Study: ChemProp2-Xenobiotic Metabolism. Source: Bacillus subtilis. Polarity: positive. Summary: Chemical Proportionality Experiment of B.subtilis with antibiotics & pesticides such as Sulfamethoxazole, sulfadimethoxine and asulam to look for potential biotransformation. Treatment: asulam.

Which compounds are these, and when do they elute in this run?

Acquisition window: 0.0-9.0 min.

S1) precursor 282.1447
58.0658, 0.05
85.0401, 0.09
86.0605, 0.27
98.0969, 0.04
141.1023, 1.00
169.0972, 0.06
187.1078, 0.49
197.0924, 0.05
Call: Ion C13H20N3O4+, likely [M+H]+ of C13H19N3O4; structure open. RT = 2.4 min.
Fragment ions: 197.0924 C9H13N2O3+ (loss of C4H7NO); 187.1078 C8H15N2O3+ (loss of C5H5NO); 169.0972 C8H13N2O2+; 141.1023 C7H13N2O+; 98.0969 C6H12N+; 86.0605 C4H8NO+; 85.0401 C3H5N2O+; 58.0658 C3H8N+
Candidates for C13H19N3O4 [M+H]+, with the chance of each: CC(C)CC1NC(=O)N(CC(=O)N2CCCC2=O)C1=O (in silico) 0.16; other 0.84

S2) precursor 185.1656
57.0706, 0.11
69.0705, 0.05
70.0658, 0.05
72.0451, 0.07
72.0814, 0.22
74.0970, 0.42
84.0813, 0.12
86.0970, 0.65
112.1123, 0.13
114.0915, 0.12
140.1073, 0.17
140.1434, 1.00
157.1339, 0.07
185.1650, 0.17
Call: The ion is C10H21N2O+. RT = 2.0 min.
Fragment ions: 185.1650 C10H21N2O+ precursor; 157.1339 C8H17N2O+ (loss of C2H4); 140.1434 C9H18N+ (loss of CH3NO); 140.1073 C8H14NO+ (loss of C2H7N); 114.0915 C6H12NO+ (loss of C4H9N); 112.1123 C7H14N+ (loss of C3H7NO); 86.0970 C5H12N+ (loss of C5H9NO); 84.0813 C5H10N+; 74.0970 C4H12N+; 72.0814 C4H10N+; 72.0451 C3H6NO+; 70.0658 C4H8N+; 69.0705 C5H9+; 57.0706 C4H9+

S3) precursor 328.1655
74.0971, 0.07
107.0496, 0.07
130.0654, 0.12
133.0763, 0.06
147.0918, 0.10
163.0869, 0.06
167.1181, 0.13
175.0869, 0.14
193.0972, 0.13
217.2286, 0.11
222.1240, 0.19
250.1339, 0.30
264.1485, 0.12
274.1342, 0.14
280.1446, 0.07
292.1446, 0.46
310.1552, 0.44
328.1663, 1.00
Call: Ion C18H22N3O3+, likely [M+H]+ of C18H21N3O3; structure open. RT = 2.3 min.
Fragment ions: 328.1663 C18H22N3O3+ precursor; 310.1552 C18H20N3O2+ (loss of H2O); 292.1446 C18H18N3O+ (loss of 2 H2O); 280.1446 C17H18N3O+ (loss of CH4O2); 274.1342 C18H16N3+ (loss of 3 H2O); 250.1339 C16H16N3+ (loss of C2H6O3); 222.1240 C11H16N3O2+; 193.0972 C10H13N2O2+; 175.0869 C10H11N2O+; 167.1181 C9H15N2O+; 163.0869 C9H11N2O+; 147.0918 C9H11N2+; 133.0763 C8H9N2+; 130.0654 C9H8N+; 107.0496 C7H7O+; 74.0971 C4H12N+

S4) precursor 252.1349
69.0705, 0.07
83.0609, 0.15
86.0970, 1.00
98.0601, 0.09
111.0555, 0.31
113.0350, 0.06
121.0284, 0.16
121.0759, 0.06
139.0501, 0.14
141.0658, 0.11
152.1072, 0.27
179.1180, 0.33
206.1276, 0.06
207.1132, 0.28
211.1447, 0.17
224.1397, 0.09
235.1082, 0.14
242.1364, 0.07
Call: Ion C12H18N3O3+, likely [M+H]+ of C12H17N3O3; structure open. RT = 2.4 min.
Fragment ions: 235.1082 C12H15N2O3+ (loss of NH3); 224.1397 C11H18N3O2+ (loss of CO); 207.1132 C11H15N2O2+ (loss of CH3NO); 179.1180 C10H15N2O+ (loss of C2H3NO2); 152.1072 C9H14NO+; 141.0658 C6H9N2O2+; 139.0501 C6H7N2O2+; 121.0759 C7H9N2+; 121.0284 C7H5O2+; 113.0350 C4H5N2O2+; 111.0555 C5H7N2O+; 98.0601 C5H8NO+; 86.0970 C5H12N+; 83.0609 C4H7N2+; 69.0705 C5H9+

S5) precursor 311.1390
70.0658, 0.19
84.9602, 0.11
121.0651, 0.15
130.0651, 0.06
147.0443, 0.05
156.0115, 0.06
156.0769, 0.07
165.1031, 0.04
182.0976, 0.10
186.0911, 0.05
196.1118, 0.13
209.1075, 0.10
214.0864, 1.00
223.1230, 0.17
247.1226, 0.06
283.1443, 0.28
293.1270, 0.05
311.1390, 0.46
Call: Tentative composition C18H19N2O3+. Another ion of the same compound would help confirm this. RT = 2.4 min.
Fragment ions: 311.1390 C18H19N2O3+ precursor; 283.1443 C17H19N2O2+ (loss of CO); 247.1226 C17H15N2+ (loss of CH2O2 + H2O); 223.1230 C15H15N2+ (loss of C3H4O3); 214.0864 C13H12NO2+ (loss of C5H7NO); 209.1075 C14H13N2+; 196.1118 C14H14N+; 186.0911 C12H12NO+; 182.0976 C13H12N+; 165.1031 C9H13N2O+; 147.0443 C9H7O2+; 130.0651 C9H8N+; 121.0651 C8H9O+; 70.0658 C4H8N+

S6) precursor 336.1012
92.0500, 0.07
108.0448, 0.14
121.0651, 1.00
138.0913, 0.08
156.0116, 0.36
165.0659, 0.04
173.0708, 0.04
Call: Ion C15H18N3O4S+, likely [M+H]+ of C15H17N3O4S; structure open. Likely class: Benzene and substituted derivatives. RT = 2.3 min.
Fragment ions: 165.0659 C8H9N2O2+; 156.0116 C6H6NO2S+; 138.0913 C8H12NO+; 121.0651 C8H9O+; 108.0448 C6H6NO+; 92.0500 C6H6N+

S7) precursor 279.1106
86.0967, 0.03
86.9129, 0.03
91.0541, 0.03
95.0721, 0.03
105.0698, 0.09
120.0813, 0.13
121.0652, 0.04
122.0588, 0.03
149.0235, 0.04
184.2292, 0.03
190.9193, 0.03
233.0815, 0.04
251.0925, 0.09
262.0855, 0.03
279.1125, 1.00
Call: The ion is C15H16N2NaO2+. Another ion of the same compound would help confirm this. RT = 2.4 min.
Fragment ions: 279.1125 C15H16N2NaO2+ precursor; 251.0925 C14H14NNaO2+•; 233.0815 C14H12NNaO+•; 122.0588 C5H9NNaO+; 121.0652 C8H9O+; 120.0813 C8H10N+; 105.0698 C8H9+; 91.0541 C7H7+; 86.0967 C5H12N+

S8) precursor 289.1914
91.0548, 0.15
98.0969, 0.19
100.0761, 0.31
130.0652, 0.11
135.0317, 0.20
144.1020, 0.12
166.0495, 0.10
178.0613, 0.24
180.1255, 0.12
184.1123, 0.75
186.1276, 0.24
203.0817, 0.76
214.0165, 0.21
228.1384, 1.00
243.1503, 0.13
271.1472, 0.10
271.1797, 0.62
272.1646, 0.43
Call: The ion is C17H25N2O2+. RT = 2.1 min.
Fragment ions: 272.1646 C17H22NO2+ (loss of NH3); 243.1503 C15H19N2O+ (loss of C2H6O); 228.1384 C15H18NO+ (loss of C2H7NO); 203.0817 C11H11N2O2+ (loss of C6H14); 186.1276 C13H16N+; 184.1123 C13H14N+; 180.1255 C10H16N2O+•; 144.1020 C7H14NO2+; 135.0317 C7H5NO2+•; 130.0652 C9H8N+; 100.0761 C5H10NO+; 98.0969 C6H12N+; 91.0548 C7H7+

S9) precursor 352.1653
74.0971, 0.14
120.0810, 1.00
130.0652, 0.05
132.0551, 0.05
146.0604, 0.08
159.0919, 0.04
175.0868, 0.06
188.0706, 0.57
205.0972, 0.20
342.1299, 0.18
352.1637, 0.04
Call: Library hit: H-phe-trp-oh; C20H21N3O3; [M+H]+; NC(Cc1ccccc1)C(=O)NC(Cc1c[nH]c2ccccc12)C(=O)O. RT = 2.1 min.
Fragment ions: 352.1637 C20H22N3O3+ precursor; 205.0972 C11H13N2O2+ (*NC(Cc1c[nH]c2ccccc12)C(=O)O); 188.0706 C11H10NO2+ (*C(Cc1c[nH]c2ccccc12)C(=O)O); 175.0868 C10H11N2O+; 159.0919 C10H11N2+ tryptophan immonium; 146.0604 C9H8NO+; 130.0652 C9H8N+ indolylmethyl (quinolinium); 120.0810 C8H10N+ phenylalanine immonium

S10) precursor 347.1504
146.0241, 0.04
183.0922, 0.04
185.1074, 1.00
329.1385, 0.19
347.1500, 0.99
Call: Tentative composition C20H19N4O2+. RT = 2.7 min.
Fragment ions: 347.1500 C20H19N4O2+ precursor; 185.1074 C12H13N2+

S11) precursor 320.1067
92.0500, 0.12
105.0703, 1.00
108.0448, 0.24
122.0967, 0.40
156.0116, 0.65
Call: Ion C15H18N3O3S+, likely [M+H]+ of C15H17N3O3S; structure open. RT = 3.1 min.
Fragment ions: 156.0116 C6H6NO2S+; 122.0967 C8H12N+; 108.0448 C6H6NO+; 105.0703 C8H9+; 92.0500 C6H6N+
Candidates for C15H17N3O3S [M+H]+, with the chance of each: Nc1ccc(S(=O)(=O)NC(=O)NCCc2ccccc2)cc1 (in silico) 0.23; other 0.77

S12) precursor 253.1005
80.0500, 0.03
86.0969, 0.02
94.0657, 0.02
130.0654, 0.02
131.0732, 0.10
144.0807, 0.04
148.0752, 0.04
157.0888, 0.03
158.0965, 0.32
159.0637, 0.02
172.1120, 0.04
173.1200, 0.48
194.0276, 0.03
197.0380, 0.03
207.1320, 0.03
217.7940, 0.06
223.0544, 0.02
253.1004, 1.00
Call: Ion C12H17N2O2S+, likely [M+H]+ of C12H16N2O2S; structure open. RT = 3.2 min.
Fragment ions: 253.1004 C12H17N2O2S+ precursor; 223.0544 C10H11N2O2S+ (loss of C2H6); 197.0380 C8H9N2O2S+ (loss of C4H8); 194.0276 C9H8NO2S+ (loss of C3H9N); 173.1200 C12H15N+•; 172.1120 C12H14N+ (loss of H3NO2S); 158.0965 C11H12N+ (loss of CH5NO2S); 148.0752 C9H10NO+; 144.0807 C10H10N+; 131.0732 C9H9N+•; 86.0969 C5H12N+; 80.0500 C5H6N+

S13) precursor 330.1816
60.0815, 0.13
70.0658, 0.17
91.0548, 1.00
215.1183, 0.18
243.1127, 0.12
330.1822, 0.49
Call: Tentative composition C18H24N3O3+. RT = 2.6 min.
Fragment ions: 330.1822 C18H24N3O3+ precursor; 243.1127 C14H15N2O2+ (loss of C4H9NO); 215.1183 C13H15N2O+; 91.0548 C7H7+; 70.0658 C4H8N+; 60.0815 C3H10N+

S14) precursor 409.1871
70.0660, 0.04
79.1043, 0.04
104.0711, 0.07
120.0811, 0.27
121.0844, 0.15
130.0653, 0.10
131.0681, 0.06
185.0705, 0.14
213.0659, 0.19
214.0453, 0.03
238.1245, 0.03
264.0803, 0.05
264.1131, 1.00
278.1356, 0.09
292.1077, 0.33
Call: Ion C22H25N4O4+, likely [M+H]+ of C22H24N4O4; structure open. RT = 3.2 min.
Fragment ions: 292.1077 C17H14N3O2+; 264.1131 C16H14N3O+; 213.0659 C12H9N2O2+; 185.0705 C11H9N2O+; 130.0653 C9H8N+; 120.0811 C8H10N+; 104.0711 C4H10NO2+

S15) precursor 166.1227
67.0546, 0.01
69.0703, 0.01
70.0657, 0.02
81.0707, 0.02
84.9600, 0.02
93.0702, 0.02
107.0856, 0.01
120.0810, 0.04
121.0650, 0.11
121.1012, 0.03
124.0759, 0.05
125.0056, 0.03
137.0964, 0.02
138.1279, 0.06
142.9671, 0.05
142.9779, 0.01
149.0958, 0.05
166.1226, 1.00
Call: The ion is C10H16NO+. RT = 2.1 min.
Fragment ions: 166.1226 C10H16NO+ precursor; 149.0958 C10H13O+ (loss of NH3); 138.1279 C9H16N+ (loss of CO); 137.0964 C9H13O+ (loss of CH3N); 124.0759 C7H10NO+ (loss of C3H6); 121.1012 C9H13+ (loss of CH3NO); 121.0650 C8H9O+ (loss of C2H7N); 120.0810 C8H10N+ (loss of C2H6O); 107.0856 C8H11+ (loss of C2H5NO); 93.0702 C7H9+ (loss of C3H7NO); 81.0707 C6H9+ (loss of C4H7NO); 70.0657 C4H8N+ (loss of C6H8O); 69.0703 C5H9+ (loss of C5H7NO); 67.0546 C5H7+ (loss of C5H9NO)

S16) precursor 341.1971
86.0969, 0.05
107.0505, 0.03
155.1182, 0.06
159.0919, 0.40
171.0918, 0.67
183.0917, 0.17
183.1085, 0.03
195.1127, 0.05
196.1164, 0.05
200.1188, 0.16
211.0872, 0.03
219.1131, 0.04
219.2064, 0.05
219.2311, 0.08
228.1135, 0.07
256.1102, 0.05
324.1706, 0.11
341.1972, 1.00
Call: Ion C19H25N4O2+, likely [M+H]+ of C19H24N4O2; structure open. RT = 2.5 min.
Fragment ions: 341.1972 C19H25N4O2+ precursor; 324.1706 C19H22N3O2+ (loss of NH3); 228.1135 C13H14N3O+; 219.1131 C12H15N2O2+; 200.1188 C12H14N3+; 195.1127 C10H15N2O2+; 183.0917 C12H11N2+; 171.0918 C11H11N2+; 159.0919 C10H11N2+; 155.1182 C8H15N2O+; 86.0969 C5H12N+

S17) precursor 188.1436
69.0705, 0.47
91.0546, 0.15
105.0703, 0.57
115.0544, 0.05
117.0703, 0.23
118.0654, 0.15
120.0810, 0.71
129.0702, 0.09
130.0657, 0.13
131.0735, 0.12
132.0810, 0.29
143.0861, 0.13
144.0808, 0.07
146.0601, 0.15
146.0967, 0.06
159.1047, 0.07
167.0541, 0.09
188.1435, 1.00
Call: The ion is C13H18N+. RT = 2.6 min.
Fragment ions: 188.1435 C13H18N+ precursor; 146.0967 C10H12N+ (loss of C3H6); 144.0808 C10H10N+ (loss of C3H8); 143.0861 C11H11+ (loss of C2H7N); 132.0810 C9H10N+ (loss of C4H8); 131.0735 C9H9N+•; 130.0657 C9H8N+ (loss of C4H10); 129.0702 C10H9+ (loss of C3H9N); 120.0810 C8H10N+ (loss of C5H8); 118.0654 C8H8N+ (loss of C5H10); 117.0703 C9H9+ (loss of C4H9N); 115.0544 C9H7+ (loss of C4H11N); 105.0703 C8H9+ (loss of C5H9N); 91.0546 C7H7+ (loss of C6H11N); 69.0705 C5H9+

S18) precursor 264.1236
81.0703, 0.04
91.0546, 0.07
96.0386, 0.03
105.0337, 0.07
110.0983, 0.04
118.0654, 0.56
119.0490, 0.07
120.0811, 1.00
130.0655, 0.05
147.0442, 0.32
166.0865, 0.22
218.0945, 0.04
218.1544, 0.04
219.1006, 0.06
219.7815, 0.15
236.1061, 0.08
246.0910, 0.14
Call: Ion C14H18NO4+, likely [M+H]+ of C14H17NO4; structure open. RT = 3.5 min.
Fragment ions: 166.0865 C9H12NO2+ (loss of C5H6O2); 147.0442 C9H7O2+; 130.0655 C9H8N+; 120.0811 C8H10N+; 119.0490 C8H7O+; 118.0654 C8H8N+; 105.0337 C7H5O+; 91.0546 C7H7+; 81.0703 C6H9+
Candidates for C14H17NO4 [M+H]+, with the chance of each: 2-(2-oxopentanoylamino)-3-phenylpropanoic acid, CCCC(=O)C(=O)NC(Cc1ccccc1)C(=O)O 0.06; CC(C)C(=O)C(=O)NC(Cc1ccccc1)C(=O)O (in silico) 0.05; 2-(4-oxopentanoylamino)-3-phenylpropanoic acid, CC(=O)CCC(=O)NC(Cc1ccccc1)C(=O)O 0.04; other 0.85

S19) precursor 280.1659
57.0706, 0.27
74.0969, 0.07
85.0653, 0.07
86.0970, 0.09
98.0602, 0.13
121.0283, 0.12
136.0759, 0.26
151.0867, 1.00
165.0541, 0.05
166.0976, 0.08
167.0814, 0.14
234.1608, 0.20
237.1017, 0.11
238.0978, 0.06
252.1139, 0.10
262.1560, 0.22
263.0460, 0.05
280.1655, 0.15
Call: The ion is C14H22N3O3+. RT = 2.5 min.
Fragment ions: 280.1655 C14H22N3O3+ precursor; 262.1560 C14H20N3O2+ (loss of H2O); 234.1608 C13H20N3O+ (loss of CH2O2); 167.0814 C8H11N2O2+; 166.0976 C8H12N3O+; 165.0541 C9H9O3+; 151.0867 C8H11N2O+; 136.0759 C8H10NO+; 121.0283 C7H5O2+; 98.0602 C5H8NO+; 86.0970 C5H12N+; 85.0653 C5H9O+; 74.0969 C4H12N+; 57.0706 C4H9+

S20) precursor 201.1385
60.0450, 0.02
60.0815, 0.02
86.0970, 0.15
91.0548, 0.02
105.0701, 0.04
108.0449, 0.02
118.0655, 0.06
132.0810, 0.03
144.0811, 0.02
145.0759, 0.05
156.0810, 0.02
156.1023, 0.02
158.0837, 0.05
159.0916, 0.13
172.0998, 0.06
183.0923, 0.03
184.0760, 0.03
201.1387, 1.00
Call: The ion is C13H17N2+. RT = 2.0 min.
Fragment ions: 201.1387 C13H17N2+ precursor; 172.0998 C11H12N2+•; 159.0916 C10H11N2+ (loss of C3H6); 158.0837 C10H10N2+•; 156.0810 C11H10N+ (loss of C2H7N); 145.0759 C9H9N2+ (loss of C4H8); 144.0811 C10H10N+ (loss of C3H7N); 132.0810 C9H10N+ (loss of C4H7N); 118.0655 C8H8N+ (loss of C5H9N); 105.0701 C8H9+ (loss of C5H8N2); 91.0548 C7H7+; 86.0970 C5H12N+; 60.0815 C3H10N+

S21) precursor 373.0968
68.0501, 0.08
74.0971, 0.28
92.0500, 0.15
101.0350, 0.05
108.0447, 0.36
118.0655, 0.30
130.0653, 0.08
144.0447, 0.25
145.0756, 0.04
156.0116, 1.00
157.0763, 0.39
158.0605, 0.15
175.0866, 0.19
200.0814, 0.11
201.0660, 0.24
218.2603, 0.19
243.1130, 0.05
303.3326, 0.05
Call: Ion C17H17N4O4S+, likely [M+H]+ of C17H16N4O4S; structure open. RT = 2.9 min.
Fragment ions: 243.1130 C14H15N2O2+; 200.0814 C11H10N3O+; 175.0866 C10H11N2O+; 158.0605 C10H8NO+; 157.0763 C10H9N2+; 156.0116 C6H6NO2S+; 145.0756 C9H9N2+; 144.0447 C9H6NO+; 130.0653 C9H8N+; 118.0655 C8H8N+; 108.0447 C6H6NO+; 101.0350 C3H5N2O2+; 92.0500 C6H6N+; 68.0501 C4H6N+

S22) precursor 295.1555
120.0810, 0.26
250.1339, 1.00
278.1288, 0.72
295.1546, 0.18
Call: Level 4: C17H18N4O | [M+H]+. RT = 2.6 min.
Fragment ions: 295.1546 C17H19N4O+ precursor; 278.1288 C17H16N3O+ (loss of NH3); 250.1339 C16H16N3+ (loss of CH3NO); 120.0810 C8H10N+

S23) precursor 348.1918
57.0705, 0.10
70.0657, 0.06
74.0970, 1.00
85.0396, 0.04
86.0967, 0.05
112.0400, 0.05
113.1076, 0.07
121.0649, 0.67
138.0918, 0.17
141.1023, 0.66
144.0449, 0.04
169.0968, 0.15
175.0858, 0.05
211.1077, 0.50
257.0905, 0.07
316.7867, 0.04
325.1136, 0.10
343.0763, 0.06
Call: Best formula C18H25N3O4 as [M+H]+; not identified further. RT = 2.0 min.
Fragment ions: 211.1077 C10H15N2O3+; 169.0968 C8H13N2O2+; 144.0449 C9H6NO+; 141.1023 C7H13N2O+; 138.0918 C8H12NO+; 121.0649 C8H9O+; 113.1076 C6H13N2+; 112.0400 C5H6NO2+; 86.0967 C5H12N+; 85.0396 C3H5N2O+; 74.0970 C4H12N+; 70.0657 C4H8N+; 57.0705 C4H9+

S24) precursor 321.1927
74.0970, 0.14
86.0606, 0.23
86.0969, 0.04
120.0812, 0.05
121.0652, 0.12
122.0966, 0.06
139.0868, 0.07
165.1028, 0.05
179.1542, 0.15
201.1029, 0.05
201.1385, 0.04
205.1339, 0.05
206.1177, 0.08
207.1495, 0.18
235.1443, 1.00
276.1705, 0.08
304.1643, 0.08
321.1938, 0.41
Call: Ion C16H25N4O3+; neutral C16H24N4O3, RDBE 7; structure open. RT = 2.7 min.
Fragment ions: 321.1938 C16H25N4O3+ precursor; 276.1705 C15H22N3O2+ (loss of CH3NO); 235.1443 C13H19N2O2+ (loss of C3H6N2O); 207.1495 C12H19N2O+; 206.1177 C12H16NO2+; 205.1339 C12H17N2O+; 201.1029 C12H13N2O+; 179.1542 C11H19N2+; 165.1028 C9H13N2O+; 139.0868 C7H11N2O+; 122.0966 C8H12N+; 121.0652 C8H9O+; 120.0812 C8H10N+; 86.0969 C5H12N+; 86.0606 C4H8NO+; 74.0970 C4H12N+

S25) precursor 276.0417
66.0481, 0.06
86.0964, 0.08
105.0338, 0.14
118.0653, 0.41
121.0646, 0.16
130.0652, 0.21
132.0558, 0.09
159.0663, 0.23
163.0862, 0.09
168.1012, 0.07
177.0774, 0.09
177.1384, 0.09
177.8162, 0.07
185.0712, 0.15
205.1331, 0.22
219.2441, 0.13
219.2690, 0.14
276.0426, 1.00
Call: Ion C10H11N3NaO3S+, likely [M+Na]+ of C10H11N3O3S; structure open. Another ion of the same compound would help confirm this. RT = 2.1 min.
Fragment ions: 276.0426 C10H11N3NaO3S+ precursor; 163.0862 C9H11N2O+; 159.0663 C8H10NNaO+•; 132.0558 C7H6N3+; 130.0652 C9H8N+; 121.0646 C8H9O+; 118.0653 C8H8N+; 105.0338 C7H5O+

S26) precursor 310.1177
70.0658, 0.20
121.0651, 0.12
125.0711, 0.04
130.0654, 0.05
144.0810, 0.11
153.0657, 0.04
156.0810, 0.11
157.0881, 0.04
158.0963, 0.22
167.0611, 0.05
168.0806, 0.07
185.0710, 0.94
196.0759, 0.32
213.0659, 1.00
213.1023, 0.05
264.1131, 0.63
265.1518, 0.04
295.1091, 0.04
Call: Ion C17H16N3O3+, likely [M+H]+ of C17H15N3O3; structure open. RT = 3.0 min.
Fragment ions: 264.1131 C16H14N3O+ (loss of CH2O2); 213.1023 C13H13N2O+ (loss of C4H3NO2); 213.0659 C12H9N2O2+ (loss of C5H7NO); 196.0759 C13H10NO+; 185.0710 C11H9N2O+; 168.0806 C12H10N+; 167.0611 C11H7N2+; 158.0963 C11H12N+; 156.0810 C11H10N+; 153.0657 C7H9N2O2+; 144.0810 C10H10N+; 130.0654 C9H8N+; 121.0651 C8H9O+; 70.0658 C4H8N+
Candidates for C17H15N3O3 [M+H]+, with the chance of each: O=C(O)C1CCCN1C(=O)c1cc2c(cn1)[nH]c1ccccc12 0.41; other 0.59

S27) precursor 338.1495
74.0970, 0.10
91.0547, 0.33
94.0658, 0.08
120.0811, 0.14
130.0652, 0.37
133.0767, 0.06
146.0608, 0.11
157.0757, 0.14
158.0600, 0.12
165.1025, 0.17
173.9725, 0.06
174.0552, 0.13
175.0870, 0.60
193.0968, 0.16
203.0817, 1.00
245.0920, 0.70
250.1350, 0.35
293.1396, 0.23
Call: Ion C19H20N3O3+, likely [M+H]+ of C19H19N3O3; structure open. RT = 2.7 min.
Fragment ions: 250.1350 C16H16N3+ (loss of C3H4O3); 245.0920 C13H13N2O3+ (loss of C6H7N); 203.0817 C11H11N2O2+; 193.0968 C10H13N2O2+; 175.0870 C10H11N2O+; 174.0552 C10H8NO2+; 165.1025 C9H13N2O+; 158.0600 C10H8NO+; 157.0757 C10H9N2+; 146.0608 C9H8NO+; 133.0767 C8H9N2+; 130.0652 C9H8N+; 120.0811 C8H10N+; 94.0658 C6H8N+; 91.0547 C7H7+; 74.0970 C4H12N+

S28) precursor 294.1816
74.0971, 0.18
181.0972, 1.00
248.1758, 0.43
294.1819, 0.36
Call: Ion C15H24N3O3+, likely [M+H]+ of C15H23N3O3; structure open. RT = 2.5 min.
Fragment ions: 294.1819 C15H24N3O3+ precursor; 248.1758 C14H22N3O+ (loss of CH2O2); 181.0972 C9H13N2O2+; 74.0971 C4H12N+

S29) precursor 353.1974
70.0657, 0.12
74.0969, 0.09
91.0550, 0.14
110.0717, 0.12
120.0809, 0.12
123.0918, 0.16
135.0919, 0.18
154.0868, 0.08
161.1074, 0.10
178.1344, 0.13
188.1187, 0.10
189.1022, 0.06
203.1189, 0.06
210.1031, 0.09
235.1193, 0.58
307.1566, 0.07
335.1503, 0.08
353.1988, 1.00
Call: Tentative composition C20H25N4O2+. RT = 2.1 min.
Fragment ions: 353.1988 C20H25N4O2+ precursor; 307.1566 C18H19N4O+ (loss of C2H6O); 235.1193 C11H15N4O2+; 210.1031 C13H12N3+; 203.1189 C12H15N2O+; 189.1022 C11H13N2O+; 188.1187 C11H14N3+; 178.1344 C10H16N3+; 161.1074 C10H13N2+; 154.0868 C8H12NO2+; 135.0919 C8H11N2+; 123.0918 C7H11N2+; 120.0809 C8H10N+; 110.0717 C5H8N3+; 91.0550 C7H7+; 74.0969 C4H12N+; 70.0657 C4H8N+
